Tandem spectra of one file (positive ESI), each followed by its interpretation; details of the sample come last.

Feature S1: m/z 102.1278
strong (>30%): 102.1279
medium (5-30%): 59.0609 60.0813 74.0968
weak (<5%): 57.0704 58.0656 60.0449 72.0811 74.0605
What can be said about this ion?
The ion is C6H16N+. Likely class: Organonitrogen compounds. (p = 1.00). Observed at 349 s.
Peaks: 57.0704: C4H9+ | 58.0656: C3H8N+ | 60.0813: C3H10N+ | 72.0811: C4H10N+ | 74.0968: C4H12N+ | 102.1279: C6H16N+ (precursor)

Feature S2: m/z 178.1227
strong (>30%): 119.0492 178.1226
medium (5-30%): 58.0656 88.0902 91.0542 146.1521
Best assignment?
The ion is C11H16NO+. Likely class: Benzene and substituted derivatives. (p = 1.00). Observed at 586 s.
Chance of each structure for C11H16NO [M]+: 0.18 (3-formylphenyl)methyl-trimethylazanium, C[N+](C)(C)Cc1cccc(C=O)c1 | 0.18 (2-formylphenyl)methyl-trimethylazanium, C[N+](C)(C)Cc1ccccc1C=O | 0.16 trimethyl(phenacyl)azanium, C[N+](C)(C)CC(=O)c1ccccc1 | 0.04 (4-formylphenyl)methyl-trimethylazanium, C[N+](C)(C)Cc1ccc(C=O)cc1 | 0.44 none of these
Peaks: 58.0656: C3H8N+ | 91.0542: C7H7+ | 119.0492: C8H7O+ | 178.1226: C11H16NO+ (precursor)

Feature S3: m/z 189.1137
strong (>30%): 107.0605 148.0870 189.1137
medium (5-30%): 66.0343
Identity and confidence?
The ion is C10H13N4+. (p = 1.00). Observed at 832 s.
Peaks: 66.0343: C4H4N+ | 107.0605: C6H7N2+ | 148.0870: C8H10N3+ | 189.1137: C10H13N4+ (precursor)

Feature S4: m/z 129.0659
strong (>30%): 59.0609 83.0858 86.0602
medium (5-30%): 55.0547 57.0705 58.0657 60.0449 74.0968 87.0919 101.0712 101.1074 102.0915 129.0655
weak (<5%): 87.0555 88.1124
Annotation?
The ion is C5H9N2O2+. (p = 1.00). Observed at 828 s.
Peaks: 55.0547: C4H7+ | 57.0705: C4H9+ | 58.0657: C3H8N+ | 59.0609: C2H7N2+ | 60.0449: C2H6NO+ | 86.0602: C4H8NO+ | 87.0555: C3H7N2O+ | 101.0712: C4H9N2O+ | 129.0655: C5H9N2O2+ (precursor)

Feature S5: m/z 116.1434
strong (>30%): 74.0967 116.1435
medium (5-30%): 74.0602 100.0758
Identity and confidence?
C7H18N+; most likely C7H17N as [M+H]+. No structure assigned. Likely class: Organonitrogen compounds. (p = 0.95). Observed at 790 s.
Chance of each structure for C7H17N [M+H]+: 0.27 CCCN(CC)CC | 0.08 Heptylamine, CCCCCCCN | 0.05 N-methyl-N-propan-2-ylpropan-2-amine, CC(C)N(C)C(C)C | 0.03 N-methyl-N-propan-2-ylpropan-1-amine, CCCN(C)C(C)C | 0.57 none of these
Peaks: 74.0967: C4H12N+ | 116.1435: C7H18N+ (precursor)

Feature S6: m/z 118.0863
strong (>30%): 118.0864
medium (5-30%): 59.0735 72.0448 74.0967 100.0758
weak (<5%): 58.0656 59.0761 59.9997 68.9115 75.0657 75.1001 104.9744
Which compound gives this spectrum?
The ion is C5H12NO2+. (p = 0.98). Observed at 639 s.
Peaks: 58.0656: C3H8N+ | 72.0448: C3H6NO+ | 74.0967: C4H12N+ | 100.0758: C5H10NO+ | 118.0864: C5H12NO2+ (precursor)

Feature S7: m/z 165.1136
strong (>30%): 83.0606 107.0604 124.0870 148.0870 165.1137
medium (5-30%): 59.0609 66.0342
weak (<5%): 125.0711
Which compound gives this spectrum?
The ion is C8H13N4+. (p = 1.00). Observed at 831 s.
Peaks: 59.0609: C2H7N2+ | 66.0342: C4H4N+ | 83.0606: C4H7N2+ | 107.0604: C6H7N2+ | 124.0870: C6H10N3+ | 148.0870: C8H10N3+ | 165.1137: C8H13N4+ (precursor)

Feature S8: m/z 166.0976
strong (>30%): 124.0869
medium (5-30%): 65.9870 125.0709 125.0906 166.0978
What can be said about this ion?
C8H12N3O+; most likely C8H11N3O as [M+H]+. No structure assigned. Likely class: Organonitrogen compounds. (p = 1.00). Observed at 684 s.
Chance of each structure for C8H11N3O [M+H]+: 0.05 N-(4,6-dimethylpyrimidin-2-yl)acetamide, CC(=O)Nc1nc(C)cc(C)n1 | 0.05 N-(2,5-dimethylpyrimidin-4-yl)acetamide, CC(=O)Nc1nc(C)ncc1C (in silico) | 0.90 none of these
Peaks: 124.0869: C6H10N3+ | 125.0709: C6H9N2O+ | 166.0978: C8H12N3O+ (precursor)

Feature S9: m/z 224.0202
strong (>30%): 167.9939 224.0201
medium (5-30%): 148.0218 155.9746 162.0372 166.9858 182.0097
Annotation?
C10H10NOS2+; most likely C10H9NOS2 as [M+H]+. No structure assigned. Likely class: Benzothiazoles. (p = 0.97). Observed at 622 s.
Chance of each structure for C10H9NOS2 [M+H]+: 0.60 1-(1,3-benzothiazol-2-ylsulfanyl)propan-2-one, CC(=O)CSc1nc2ccccc2s1 | 0.40 none of these
Peaks: 148.0218: C8H6NS+ | 162.0372: C9H8NS+ | 166.9858: C7H5NS2+• | 167.9939: C7H6NS2+ | 182.0097: C8H8NS2+ | 224.0201: C10H10NOS2+ (precursor)

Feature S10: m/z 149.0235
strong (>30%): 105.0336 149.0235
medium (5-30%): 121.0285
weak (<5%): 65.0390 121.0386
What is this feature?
The ion is C8H5O3+. (p = 1.00). Observed at 623 s.
Peaks: 65.0390: C5H5+ | 105.0336: C7H5O+ | 121.0285: C7H5O2+ | 149.0235: C8H5O3+ (precursor)

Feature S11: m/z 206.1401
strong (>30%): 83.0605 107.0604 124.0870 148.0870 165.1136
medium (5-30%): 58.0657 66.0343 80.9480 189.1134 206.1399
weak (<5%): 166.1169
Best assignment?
The ion is C10H16N5+. (p = 1.00). Observed at 831 s.
Peaks: 58.0657: C3H8N+ | 66.0343: C4H4N+ | 83.0605: C4H7N2+ | 107.0604: C6H7N2+ | 124.0870: C6H10N3+ | 148.0870: C8H10N3+ | 165.1136: C8H13N4+ | 189.1134: C10H13N4+ | 206.1399: C10H16N5+ (precursor)

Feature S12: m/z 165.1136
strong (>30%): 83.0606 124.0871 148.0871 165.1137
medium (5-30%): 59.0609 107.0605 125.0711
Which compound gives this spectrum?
The ion is C8H13N4+. (p = 1.00). Observed at 350 s.
Peaks: 59.0609: C2H7N2+ | 83.0606: C4H7N2+ | 107.0605: C6H7N2+ | 124.0871: C6H10N3+ | 148.0871: C8H10N3+ | 165.1137: C8H13N4+ (precursor)

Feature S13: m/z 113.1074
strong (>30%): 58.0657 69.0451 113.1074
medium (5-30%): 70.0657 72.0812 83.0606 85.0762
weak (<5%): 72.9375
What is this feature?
C6H13N2+; most likely C6H12N2 as [M+H]+. No structure assigned. Likely class: Organonitrogen compounds. (p = 0.81). Observed at 348 s.
Chance of each structure for C6H13N2 [M]+: 0.15 cyanomethyl-ethyl-dimethylazanium, CC[N+](C)(C)CC#N | 0.85 none of these
Peaks: 58.0657: C3H8N+ | 69.0451: C3H5N2+ | 70.0657: C4H8N+ | 72.0812: C4H10N+ | 83.0606: C4H7N2+ | 85.0762: C4H9N2+ | 113.1074: C6H13N2+ (precursor)

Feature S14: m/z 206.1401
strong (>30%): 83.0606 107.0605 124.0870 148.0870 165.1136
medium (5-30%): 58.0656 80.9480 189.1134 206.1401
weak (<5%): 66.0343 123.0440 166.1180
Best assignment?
The ion is C10H16N5+. (p = 1.00). Observed at 351 s.
Peaks: 58.0656: C3H8N+ | 66.0343: C4H4N+ | 83.0606: C4H7N2+ | 107.0605: C6H7N2+ | 124.0870: C6H10N3+ | 148.0870: C8H10N3+ | 165.1136: C8H13N4+ | 189.1134: C10H13N4+ | 206.1401: C10H16N5+ (precursor)

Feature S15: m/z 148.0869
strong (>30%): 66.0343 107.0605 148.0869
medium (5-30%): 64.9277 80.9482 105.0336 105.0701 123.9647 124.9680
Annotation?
The ion is C8H10N3+. (p = 1.00). Observed at 352 s.
Peaks: 66.0343: C4H4N+ | 107.0605: C6H7N2+ | 148.0869: C8H10N3+ (precursor)

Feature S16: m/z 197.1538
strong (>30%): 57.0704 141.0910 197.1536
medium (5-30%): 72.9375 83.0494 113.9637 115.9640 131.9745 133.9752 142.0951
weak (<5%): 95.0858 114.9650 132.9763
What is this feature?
C12H21O2+; most likely C12H20O2 as [M+H]+. No structure assigned. (p = 0.96). Observed at 630 s.
Chance of each structure for C12H20O2 [M+H]+: 0.26 2-tert-butyl-5,5-dimethylcyclohexane-1,3-dione, CC1(C)CC(=O)C(C(C)(C)C)C(=O)C1 | 0.06 5,5-dimethyl-3-(2-methylpropoxy)cyclohex-2-en-1-one, CC(C)COC1=CC(=O)CC(C)(C)C1 | 0.68 none of these
Peaks: 57.0704: C4H9+ | 83.0494: C5H7O+ | 95.0858: C7H11+ | 141.0910: C8H13O2+ | 197.1536: C12H21O2+ (precursor)

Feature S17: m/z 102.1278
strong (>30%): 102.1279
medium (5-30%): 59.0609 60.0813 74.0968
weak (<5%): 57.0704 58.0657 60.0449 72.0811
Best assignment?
The ion is C6H16N+. Likely class: Organonitrogen compounds. (p = 1.00). Observed at 829 s.
Peaks: 57.0704: C4H9+ | 58.0657: C3H8N+ | 60.0813: C3H10N+ | 72.0811: C4H10N+ | 74.0968: C4H12N+ | 102.1279: C6H16N+ (precursor)

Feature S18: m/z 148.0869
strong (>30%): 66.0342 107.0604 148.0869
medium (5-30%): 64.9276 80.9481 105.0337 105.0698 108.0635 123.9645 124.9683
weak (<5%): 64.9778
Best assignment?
The ion is C8H10N3+. (p = 1.00). Observed at 832 s.
Peaks: 66.0342: C4H4N+ | 107.0604: C6H7N2+ | 148.0869: C8H10N3+ (precursor)

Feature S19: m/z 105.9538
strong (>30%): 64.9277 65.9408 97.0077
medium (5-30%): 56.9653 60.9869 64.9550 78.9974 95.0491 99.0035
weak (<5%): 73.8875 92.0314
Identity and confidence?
Unknown. Observed at 382 s.

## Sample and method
Acquired on: Q Exactive
Study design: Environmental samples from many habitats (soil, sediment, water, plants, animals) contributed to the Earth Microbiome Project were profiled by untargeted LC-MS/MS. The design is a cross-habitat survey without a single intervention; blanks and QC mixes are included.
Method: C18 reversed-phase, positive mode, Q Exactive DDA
Run type: blank
Project: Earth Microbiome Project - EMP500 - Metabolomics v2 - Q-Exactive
